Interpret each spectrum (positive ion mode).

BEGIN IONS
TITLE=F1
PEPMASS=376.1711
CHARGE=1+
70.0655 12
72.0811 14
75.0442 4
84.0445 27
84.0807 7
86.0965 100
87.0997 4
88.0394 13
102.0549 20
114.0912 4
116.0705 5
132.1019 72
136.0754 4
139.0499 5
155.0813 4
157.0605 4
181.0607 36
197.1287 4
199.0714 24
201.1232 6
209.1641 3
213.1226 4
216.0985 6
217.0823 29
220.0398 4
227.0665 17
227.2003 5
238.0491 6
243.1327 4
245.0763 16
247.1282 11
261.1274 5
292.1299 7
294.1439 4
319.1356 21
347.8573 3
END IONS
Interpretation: Likely formula C15H25N3O8 ([M+H]+, ion C15H26N3O8+). Class: Polypeptides. RT = 1.0 min.
Candidates for C15H25N3O8 [M+H]+, with the chance of each: 10% Asp-Glu-Leu, CC(C)CC(NC(=O)C(CCC(=O)O)NC(=O)C(N)CC(=O)O)C(=O)O | 7% Asp-Glu-Ile, CCC(C)C(NC(=O)C(CCC(=O)O)NC(=O)C(N)CC(=O)O)C(=O)O | 4% Glu-Asp-Ile, CCC(C)C(NC(=O)C(CC(=O)O)NC(=O)C(N)CCC(=O)O)C(=O)O | 79% other
Peak assignments: 294.1439 C14H20N3O4+ (CH6O4 lost) | 292.1299 C14H18N3O4+ (CH8O4 lost) | 247.1282 C10H19N2O5+ | 245.0763 C9H13N2O6+ | 227.0665 C9H11N2O5+ | 217.0823 C8H13N2O5+ | 216.0985 C8H14N3O4+ | 213.1226 C10H17N2O3+ | 201.1232 C9H17N2O3+ | 199.0714 C8H11N2O4+ | 181.0607 C8H9N2O3+ | 157.0605 C6H9N2O3+ | 139.0499 C6H7N2O2+ | 132.1019 C6H14NO2+ | 116.0705 C5H10NO2+ | 102.0549 C4H8NO2+ | 88.0394 C3H6NO2+ | 86.0965 C5H12N+ | 84.0807 C5H10N+ | 84.0445 C4H6NO+ | 72.0811 C4H10N+ | 70.0655 C4H8N+

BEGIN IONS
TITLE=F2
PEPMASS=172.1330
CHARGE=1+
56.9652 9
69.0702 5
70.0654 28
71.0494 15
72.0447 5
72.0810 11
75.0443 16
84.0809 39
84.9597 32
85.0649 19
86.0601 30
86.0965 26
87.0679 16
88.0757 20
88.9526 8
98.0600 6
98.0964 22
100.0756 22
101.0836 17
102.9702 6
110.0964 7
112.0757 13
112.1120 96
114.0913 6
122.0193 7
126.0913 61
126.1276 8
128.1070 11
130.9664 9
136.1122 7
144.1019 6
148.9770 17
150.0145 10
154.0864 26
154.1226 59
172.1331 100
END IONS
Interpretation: Composition C9H18NO2+; not identified further. RT = 1.2 min.
Peak assignments: 172.1331 precursor | 154.1226 C9H16NO+ (H2O lost) | 144.1019 C7H14NO2+ (C2H4 lost) | 136.1122 C9H14N+ (2 H2O lost) | 128.1070 C7H14NO+ (C2H4O lost) | 126.1276 C8H16N+ (CH2O2 lost) | 126.0913 C7H12NO+ (C2H6O lost) | 114.0913 C6H12NO+ (C3H6O lost) | 112.1120 C7H14N+ (C2H4O2 lost) | 112.0757 C6H10NO+ (C3H8O lost) | 110.0964 C7H12N+ (C2H6O2 lost) | 100.0756 C5H10NO+ (C4H8O lost) | 98.0964 C6H12N+ (C3H6O2 lost) | 98.0600 C5H8NO+ (C4H10O lost) | 88.0757 C4H10NO+ (C5H8O lost) | 86.0965 C5H12N+ (C4H6O2 lost) | 86.0601 C4H8NO+ (C5H10O lost) | 85.0649 C5H9O+ (C4H9NO lost) | 84.0809 C5H10N+ (C4H8O2 lost) | 75.0443 C3H7O2+ (C6H11N lost) | 72.0810 C4H10N+ | 72.0447 C3H6NO+ | 71.0494 C4H7O+ | 70.0654 C4H8N+ | 69.0702 C5H9+

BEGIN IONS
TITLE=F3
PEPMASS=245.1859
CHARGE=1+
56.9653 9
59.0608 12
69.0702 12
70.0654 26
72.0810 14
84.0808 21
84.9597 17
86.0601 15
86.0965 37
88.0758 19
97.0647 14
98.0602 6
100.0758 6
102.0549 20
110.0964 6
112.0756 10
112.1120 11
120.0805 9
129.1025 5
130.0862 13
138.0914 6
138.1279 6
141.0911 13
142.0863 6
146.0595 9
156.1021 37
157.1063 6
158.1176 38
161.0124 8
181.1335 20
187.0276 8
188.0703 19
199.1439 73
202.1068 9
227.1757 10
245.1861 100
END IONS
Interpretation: Composition C12H25N2O3+; not identified further. RT = 1.4 min.
Peak assignments: 245.1861 precursor | 227.1757 C12H23N2O2+ (H2O lost) | 199.1439 C10H19N2O2+ (C2H6O lost) | 181.1335 C10H17N2O+ (C2H8O2 lost) | 158.1176 C8H16NO2+ (C4H9NO lost) | 156.1021 C8H14NO2+ (C4H11NO lost) | 142.0863 C7H12NO2+ | 141.0911 C8H13O2+ | 138.1279 C9H16N+ | 130.0862 C6H12NO2+ | 129.1025 C6H13N2O+ | 120.0805 C8H10N+ | 112.1120 C7H14N+ | 112.0756 C6H10NO+ | 110.0964 C7H12N+ | 102.0549 C4H8NO2+ | 100.0758 C5H10NO+ | 98.0602 C5H8NO+ | 97.0647 C6H9O+ | 88.0758 C4H10NO+ | 86.0965 C5H12N+ | 86.0601 C4H8NO+ | 84.0808 C5H10N+ | 72.0810 C4H10N+ | 70.0654 C4H8N+ | 69.0702 C5H9+ | 59.0608 C2H7N2+

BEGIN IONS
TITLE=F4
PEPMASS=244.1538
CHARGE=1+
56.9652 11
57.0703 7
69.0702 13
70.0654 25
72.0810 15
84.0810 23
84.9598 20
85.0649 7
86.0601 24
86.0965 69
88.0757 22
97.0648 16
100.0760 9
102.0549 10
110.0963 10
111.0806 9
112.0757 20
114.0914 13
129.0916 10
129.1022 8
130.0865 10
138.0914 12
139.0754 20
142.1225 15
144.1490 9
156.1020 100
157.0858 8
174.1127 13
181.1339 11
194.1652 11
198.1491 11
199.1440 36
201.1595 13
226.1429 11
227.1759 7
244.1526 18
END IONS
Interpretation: Composition C12H22NO4+; not identified further. RT = 1.4 min.
Peak assignments: 244.1526 precursor | 226.1429 C12H20NO3+ (H2O lost) | 198.1491 C11H20NO2+ (CH2O2 lost) | 174.1127 C8H16NO3+ (C4H6O lost) | 157.0858 C8H13O3+ (C4H9NO lost) | 156.1020 C8H14NO2+ (C4H8O2 lost) | 142.1225 C8H16NO+ | 139.0754 C8H11O2+ | 138.0914 C8H12NO+ | 130.0865 C6H12NO2+ | 129.0916 C7H13O2+ | 114.0914 C6H12NO+ | 112.0757 C6H10NO+ | 111.0806 C7H11O+ | 110.0963 C7H12N+ | 102.0549 C4H8NO2+ | 100.0760 C5H10NO+ | 97.0648 C6H9O+ | 88.0757 C4H10NO+ | 86.0965 C5H12N+ | 86.0601 C4H8NO+ | 85.0649 C5H9O+ | 84.0810 C5H10N+ | 72.0810 C4H10N+ | 70.0654 C4H8N+ | 69.0702 C5H9+ | 57.0703 C4H9+

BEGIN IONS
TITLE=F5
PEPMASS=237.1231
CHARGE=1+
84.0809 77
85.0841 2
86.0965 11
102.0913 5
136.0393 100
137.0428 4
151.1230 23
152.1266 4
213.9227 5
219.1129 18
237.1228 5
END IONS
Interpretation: Likely formula C12H16N2O3 ([M+H]+, ion C12H17N2O3+). RT = 1.4 min.
Peak assignments: 237.1228 precursor | 219.1129 C12H15N2O2+ (H2O lost) | 151.1230 C9H15N2+ (C3H2O3 lost) | 136.0393 C7H6NO2+ | 102.0913 C5H12NO+ | 86.0965 C5H12N+ | 84.0809 C5H10N+

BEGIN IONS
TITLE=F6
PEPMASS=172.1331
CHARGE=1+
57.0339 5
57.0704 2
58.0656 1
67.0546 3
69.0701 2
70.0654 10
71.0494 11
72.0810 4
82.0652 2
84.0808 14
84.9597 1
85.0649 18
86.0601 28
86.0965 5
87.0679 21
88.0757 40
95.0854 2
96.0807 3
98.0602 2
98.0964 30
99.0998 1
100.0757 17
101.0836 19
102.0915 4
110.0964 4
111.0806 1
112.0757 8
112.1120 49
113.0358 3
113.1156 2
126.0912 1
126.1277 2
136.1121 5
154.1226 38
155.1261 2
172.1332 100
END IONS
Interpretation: Likely formula C9H17NO2 ([M+H]+, ion C9H18NO2+). RT = 1.7 min.
Peak assignments: 172.1332 precursor | 154.1226 C9H16NO+ (H2O lost) | 136.1121 C9H14N+ (2 H2O lost) | 112.1120 C7H14N+ (C2H4O2 lost) | 112.0757 C6H10NO+ (C3H8O lost) | 110.0964 C7H12N+ (C2H6O2 lost) | 102.0915 C5H12NO+ (C4H6O lost) | 100.0757 C5H10NO+ (C4H8O lost) | 98.0964 C6H12N+ (C3H6O2 lost) | 96.0807 C6H10N+ (C3H8O2 lost) | 88.0757 C4H10NO+ (C5H8O lost) | 86.0965 C5H12N+ (C4H6O2 lost) | 86.0601 C4H8NO+ (C5H10O lost) | 85.0649 C5H9O+ (C4H9NO lost) | 84.0808 C5H10N+ (C4H8O2 lost) | 72.0810 C4H10N+ | 71.0494 C4H7O+ | 70.0654 C4H8N+ | 67.0546 C5H7+ | 57.0704 C4H9+ | 57.0339 C3H5O+

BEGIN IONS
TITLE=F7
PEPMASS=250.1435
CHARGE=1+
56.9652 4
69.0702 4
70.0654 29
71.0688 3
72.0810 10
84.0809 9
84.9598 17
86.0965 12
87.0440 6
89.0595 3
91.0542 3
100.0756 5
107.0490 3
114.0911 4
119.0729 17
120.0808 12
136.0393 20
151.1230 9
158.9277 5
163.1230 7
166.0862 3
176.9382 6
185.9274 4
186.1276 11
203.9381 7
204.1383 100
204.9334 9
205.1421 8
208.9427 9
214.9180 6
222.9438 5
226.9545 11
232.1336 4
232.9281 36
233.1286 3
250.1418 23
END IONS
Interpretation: Composition C14H20NO3+; not identified further. RT = 1.8 min.
Peak assignments: 250.1418 precursor | 204.1383 C13H18NO+ (CH2O2 lost) | 186.1276 C13H16N+ (CH2O2 + H2O lost) | 136.0393 C7H6NO2+ | 120.0808 C8H10N+ | 119.0729 C8H9N+• | 100.0756 C5H10NO+ | 87.0440 C4H7O2+ | 86.0965 C5H12N+ | 84.0809 C5H10N+ | 72.0810 C4H10N+ | 70.0654 C4H8N+ | 69.0702 C5H9+

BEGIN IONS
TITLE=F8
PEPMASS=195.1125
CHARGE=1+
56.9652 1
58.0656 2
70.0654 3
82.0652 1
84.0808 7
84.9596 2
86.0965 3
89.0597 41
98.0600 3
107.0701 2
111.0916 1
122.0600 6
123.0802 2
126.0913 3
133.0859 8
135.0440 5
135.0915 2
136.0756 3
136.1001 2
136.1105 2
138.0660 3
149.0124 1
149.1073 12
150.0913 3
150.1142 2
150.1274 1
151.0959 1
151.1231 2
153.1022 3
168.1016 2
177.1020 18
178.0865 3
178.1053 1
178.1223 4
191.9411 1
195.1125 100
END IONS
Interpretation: Composition C10H15N2O2+; not identified further. RT = 1.9 min.
Peak assignments: 195.1125 precursor | 178.0865 C10H12NO2+ (NH3 lost) | 177.1020 C10H13N2O+ (H2O lost) | 168.1016 C9H14NO2+ (HCN lost) | 153.1022 C8H13N2O+ (C2H2O lost) | 151.1231 C9H15N2+ (CO2 lost) | 150.0913 C9H12NO+ (CH3NO lost) | 149.1073 C9H13N2+ (CH2O2 lost) | 136.0756 C8H10NO+ (C2H5NO lost) | 135.0440 C8H7O2+ (C2H8N2 lost) | 126.0913 C7H12NO+ (C3H3NO lost) | 123.0802 C8H11O+ (C2H4N2O lost) | 122.0600 C7H8NO+ (C3H7NO lost) | 98.0600 C5H8NO+ (C5H7NO lost) | 86.0965 C5H12N+ | 84.0808 C5H10N+ | 70.0654 C4H8N+ | 58.0656 C3H8N+

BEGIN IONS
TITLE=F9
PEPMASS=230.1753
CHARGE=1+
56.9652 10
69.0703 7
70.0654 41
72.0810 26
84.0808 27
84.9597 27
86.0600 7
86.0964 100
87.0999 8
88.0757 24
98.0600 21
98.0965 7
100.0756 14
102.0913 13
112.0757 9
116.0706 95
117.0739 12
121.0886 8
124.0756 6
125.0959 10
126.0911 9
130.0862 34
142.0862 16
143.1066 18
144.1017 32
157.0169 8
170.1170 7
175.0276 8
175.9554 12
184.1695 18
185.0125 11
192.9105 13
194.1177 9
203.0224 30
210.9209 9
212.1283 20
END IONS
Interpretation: Likely formula C12H23NO3 ([M+H]+, ion C12H24NO3+). Class: Carboxylic acids and derivatives. RT = 2.0 min.
Peak assignments: 184.1695 C11H22NO+ (CH2O2 lost) | 170.1170 C9H16NO2+ (C3H8O lost) | 144.1017 C7H14NO2+ (C5H10O lost) | 143.1066 C8H15O2+ (C4H9NO lost) | 142.0862 C7H12NO2+ (C5H12O lost) | 130.0862 C6H12NO2+ | 126.0911 C7H12NO+ | 125.0959 C8H13O+ | 124.0756 C7H10NO+ | 116.0706 C5H10NO2+ | 112.0757 C6H10NO+ | 102.0913 C5H12NO+ | 100.0756 C5H10NO+ | 98.0965 C6H12N+ | 98.0600 C5H8NO+ | 88.0757 C4H10NO+ | 86.0964 C5H12N+ | 86.0600 C4H8NO+ | 84.0808 C5H10N+ | 72.0810 C4H10N+ | 70.0654 C4H8N+ | 69.0703 C5H9+

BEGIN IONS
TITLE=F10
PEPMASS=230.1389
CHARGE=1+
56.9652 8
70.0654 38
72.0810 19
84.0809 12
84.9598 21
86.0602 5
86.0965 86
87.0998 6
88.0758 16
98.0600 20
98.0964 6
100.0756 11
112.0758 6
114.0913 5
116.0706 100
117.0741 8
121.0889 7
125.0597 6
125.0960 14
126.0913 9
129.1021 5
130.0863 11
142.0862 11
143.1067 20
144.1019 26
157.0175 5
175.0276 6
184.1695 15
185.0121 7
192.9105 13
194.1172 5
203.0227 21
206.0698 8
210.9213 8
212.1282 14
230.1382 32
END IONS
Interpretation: Likely formula C11H19NO4 ([M+H]+, ion C11H20NO4+). Class: Carboxylic acids and derivatives. RT = 2.0 min.
Peak assignments: 230.1382 precursor | 212.1282 C11H18NO3+ (H2O lost) | 194.1172 C11H16NO2+ (2 H2O lost) | 144.1019 C7H14NO2+ (C4H6O2 lost) | 143.1067 C8H15O2+ (C3H5NO2 lost) | 142.0862 C7H12NO2+ (C4H8O2 lost) | 130.0863 C6H12NO2+ | 126.0913 C7H12NO+ | 125.0960 C8H13O+ | 125.0597 C7H9O2+ | 116.0706 C5H10NO2+ | 114.0913 C6H12NO+ | 112.0758 C6H10NO+ | 100.0756 C5H10NO+ | 98.0964 C6H12N+ | 98.0600 C5H8NO+ | 88.0758 C4H10NO+ | 86.0965 C5H12N+ | 86.0602 C4H8NO+ | 84.0809 C5H10N+ | 72.0810 C4H10N+ | 70.0654 C4H8N+

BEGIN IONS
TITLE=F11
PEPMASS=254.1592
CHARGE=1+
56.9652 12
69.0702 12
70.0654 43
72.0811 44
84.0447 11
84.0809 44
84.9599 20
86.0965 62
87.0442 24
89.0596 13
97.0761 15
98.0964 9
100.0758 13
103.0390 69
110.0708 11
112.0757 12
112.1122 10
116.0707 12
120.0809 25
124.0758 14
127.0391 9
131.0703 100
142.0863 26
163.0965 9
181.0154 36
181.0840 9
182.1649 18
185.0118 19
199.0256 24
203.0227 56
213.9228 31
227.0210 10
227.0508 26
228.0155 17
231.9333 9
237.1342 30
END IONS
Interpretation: Composition C10H24NO6+; not identified further. Another ion of the same compound would help confirm this. RT = 2.3 min.
Peak assignments: 237.1342 C10H21O6+ (NH3 lost) | 163.0965 C7H15O4+ (C3H9NO2 lost) | 131.0703 C6H11O3+ | 127.0391 C6H7O3+ | 103.0390 C4H7O3+ | 89.0596 C4H9O2+ | 87.0442 C4H7O2+ | 69.0702 C5H9+

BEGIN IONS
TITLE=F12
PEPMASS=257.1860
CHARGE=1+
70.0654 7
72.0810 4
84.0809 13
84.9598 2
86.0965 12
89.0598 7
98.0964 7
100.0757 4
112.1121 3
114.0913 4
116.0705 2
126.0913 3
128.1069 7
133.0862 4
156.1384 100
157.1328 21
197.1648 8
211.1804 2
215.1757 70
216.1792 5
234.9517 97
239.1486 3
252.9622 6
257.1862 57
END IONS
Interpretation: Composition C13H25N2O3+; not identified further. RT = 2.3 min.
Peak assignments: 257.1862 precursor | 215.1757 C11H23N2O2+ (C2H2O lost) | 197.1648 C11H21N2O+ (C2H4O2 lost) | 157.1328 C8H17N2O+ | 156.1384 C9H18NO+ | 128.1069 C7H14NO+ | 100.0757 C5H10NO+ | 98.0964 C6H12N+ | 86.0965 C5H12N+ | 84.0809 C5H10N+ | 72.0810 C4H10N+ | 70.0654 C4H8N+

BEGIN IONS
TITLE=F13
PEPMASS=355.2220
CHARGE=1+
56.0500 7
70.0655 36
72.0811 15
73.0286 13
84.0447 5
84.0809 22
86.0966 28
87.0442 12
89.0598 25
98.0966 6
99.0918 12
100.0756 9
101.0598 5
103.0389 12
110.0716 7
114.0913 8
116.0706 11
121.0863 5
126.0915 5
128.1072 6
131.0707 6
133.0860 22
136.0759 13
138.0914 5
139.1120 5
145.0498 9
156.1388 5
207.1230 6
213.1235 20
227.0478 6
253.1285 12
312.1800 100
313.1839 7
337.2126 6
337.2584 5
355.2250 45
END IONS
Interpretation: Ion formula probably C18H31N2O5+. RT = 2.3 min.
Peak assignments: 355.2250 precursor | 337.2126 C18H29N2O4+ (H2O lost) | 312.1800 C16H26NO5+ (C2H5N lost) | 213.1235 C10H17N2O3+ | 207.1230 C9H19O5+ | 156.1388 C9H18NO+ | 145.0498 C6H9O4+ | 139.1120 C9H15O+ | 138.0914 C8H12NO+ | 136.0759 C8H10NO+ | 131.0707 C6H11O3+ | 128.1072 C7H14NO+ | 126.0915 C7H12NO+ | 121.0863 C5H13O3+ | 116.0706 C5H10NO2+ | 114.0913 C6H12NO+ | 103.0389 C4H7O3+ | 101.0598 C5H9O2+ | 100.0756 C5H10NO+ | 99.0918 C5H11N2+ | 98.0966 C6H12N+ | 87.0442 C4H7O2+ | 86.0966 C5H12N+ | 84.0809 C5H10N+ | 84.0447 C4H6NO+ | 73.0286 C3H5O2+ | 72.0811 C4H10N+ | 70.0655 C4H8N+ | 56.0500 C3H6N+

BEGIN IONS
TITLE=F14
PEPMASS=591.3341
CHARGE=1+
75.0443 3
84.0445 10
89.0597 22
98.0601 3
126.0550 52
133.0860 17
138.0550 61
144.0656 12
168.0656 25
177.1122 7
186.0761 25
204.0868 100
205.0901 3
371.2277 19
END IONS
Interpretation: Likely formula C24H47NO14 ([M+NH4]+, ion C24H51N2O14+). Class: Organooxygen compounds. RT = 2.3 min.
Candidates for C24H47NO14 [M+NH4]+, with the chance of each: 16% CC(=O)NC1C(OCCOCCOCCOCCOCCOCCOCCOCCO)OC(CO)C(O)C1O (in silico) | 84% other
Peak assignments: 371.2277 C16H35O9+ | 204.0868 C8H14NO5+ | 186.0761 C8H12NO4+ | 177.1122 C8H17O4+ | 168.0656 C8H10NO3+ | 144.0656 C6H10NO3+ | 138.0550 C7H8NO2+ | 126.0550 C6H8NO2+ | 89.0597 C4H9O2+ | 84.0445 C4H6NO+

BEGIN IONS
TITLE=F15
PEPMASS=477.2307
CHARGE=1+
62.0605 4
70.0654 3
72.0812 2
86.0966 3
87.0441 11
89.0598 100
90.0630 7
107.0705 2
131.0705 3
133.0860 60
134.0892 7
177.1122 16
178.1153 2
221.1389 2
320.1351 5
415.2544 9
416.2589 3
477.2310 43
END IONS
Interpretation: Composition C21H34N4NaO7+; not identified further. Another ion of the same compound would help confirm this. RT = 2.5 min.
Peak assignments: 477.2310 precursor | 177.1122 C8H17O4+ | 89.0598 C4H9O2+ | 87.0441 C4H7O2+ | 62.0605 C2H8NO+

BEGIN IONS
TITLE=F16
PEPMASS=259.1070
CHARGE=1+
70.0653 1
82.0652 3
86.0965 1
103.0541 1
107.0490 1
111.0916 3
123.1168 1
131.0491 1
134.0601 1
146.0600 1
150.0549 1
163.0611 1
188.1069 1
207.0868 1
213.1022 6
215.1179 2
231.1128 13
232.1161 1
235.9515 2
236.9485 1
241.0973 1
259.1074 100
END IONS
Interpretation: Likely formula C14H14N2O3 ([M+H]+, ion C14H15N2O3+). RT = 2.7 min.
Peak assignments: 259.1074 precursor | 241.0973 C14H13N2O2+ (H2O lost) | 231.1128 C13H15N2O2+ (CO lost) | 215.1179 C13H15N2O+ (CO2 lost) | 213.1022 C13H13N2O+ (CH2O2 lost) | 188.1069 C12H14NO+ (C2HNO2 lost) | 150.0549 C8H8NO2+ | 146.0600 C9H8NO+ | 134.0601 C8H8NO+ | 131.0491 C9H7O+ | 111.0916 C6H11N2+ | 107.0490 C7H7O+ | 103.0541 C8H7+ | 82.0652 C5H8N+ | 70.0653 C4H8N+

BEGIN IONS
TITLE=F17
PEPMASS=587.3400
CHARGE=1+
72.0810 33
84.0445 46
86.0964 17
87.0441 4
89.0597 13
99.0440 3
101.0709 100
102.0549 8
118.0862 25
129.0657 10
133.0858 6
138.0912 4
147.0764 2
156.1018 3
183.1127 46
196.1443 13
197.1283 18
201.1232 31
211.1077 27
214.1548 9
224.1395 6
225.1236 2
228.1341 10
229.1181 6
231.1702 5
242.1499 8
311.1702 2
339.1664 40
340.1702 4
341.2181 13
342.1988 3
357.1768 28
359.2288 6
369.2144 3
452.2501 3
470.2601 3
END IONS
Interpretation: Likely formula C26H46N6O9 ([M+H]+, ion C26H47N6O9+). Class: Carboxylic acids and derivatives. RT = 2.9 min.
Peak assignments: 359.2288 C16H31N4O5+ | 357.1768 C15H25N4O6+ | 242.1499 C11H20N3O3+ | 231.1702 C11H23N2O3+ | 229.1181 C10H17N2O4+ | 228.1341 C10H18N3O3+ | 224.1395 C11H18N3O2+ | 214.1548 C10H20N3O2+ | 211.1077 C10H15N2O3+ | 201.1232 C9H17N2O3+ | 197.1283 C10H17N2O2+ | 196.1443 C10H18N3O+ | 183.1127 C9H15N2O2+ | 129.0657 C5H9N2O2+ | 118.0862 C5H12NO2+ | 102.0549 C4H8NO2+ | 101.0709 C4H9N2O+ | 89.0597 C4H9O2+ | 87.0441 C4H7O2+ | 86.0964 C5H12N+ | 84.0445 C4H6NO+ | 72.0810 C4H10N+

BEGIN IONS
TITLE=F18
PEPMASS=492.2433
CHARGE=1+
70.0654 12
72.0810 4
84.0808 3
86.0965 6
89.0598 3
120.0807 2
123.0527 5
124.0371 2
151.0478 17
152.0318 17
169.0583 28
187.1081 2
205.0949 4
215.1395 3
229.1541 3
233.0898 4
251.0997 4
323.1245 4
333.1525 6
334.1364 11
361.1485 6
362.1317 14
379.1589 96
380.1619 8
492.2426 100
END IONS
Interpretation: Likely formula C21H35N5O7 ([M+Na]+, ion C21H35N5NaO7+). RT = 3.0 min.
Candidates for C21H35N5O7 [M+Na]+, with the chance of each: 11% CCC(C)C(NC(=O)C(CCC(N)=O)NC(=O)C(NC(=O)C1CCC(=O)N1)C(C)C)C(=O)O (in silico) | 3% CC(C)CC(NC(=O)C(CCC(N)=O)NC(=O)C(NC(=O)C1CCC(=O)N1)C(C)C)C(=O)O (in silico) | 86% other
Peak assignments: 492.2426 precursor | 379.1589 C15H24N4NaO6+ | 362.1317 C15H21N3NaO6+ | 361.1485 C15H22N4NaO5+ | 333.1525 C14H22N4NaO4+ | 233.0898 C10H14N2NaO3+ | 169.0583 C5H10N2NaO3+ | 152.0318 C5H7NNaO3+ | 151.0478 C5H8N2NaO2+ | 123.0527 C4H8N2NaO+ | 86.0965 C5H12N+ | 72.0810 C4H10N+ | 70.0654 C4H8N+

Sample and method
Sample origin: Homo sapiens
Acquired on: Q Exactive
Study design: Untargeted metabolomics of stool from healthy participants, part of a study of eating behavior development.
Extract: ethanol-water (9:1)
Method: C18 RP-UHPLC, Q Exactive, positive mode
Clinical group: healthy
Material: stool
Data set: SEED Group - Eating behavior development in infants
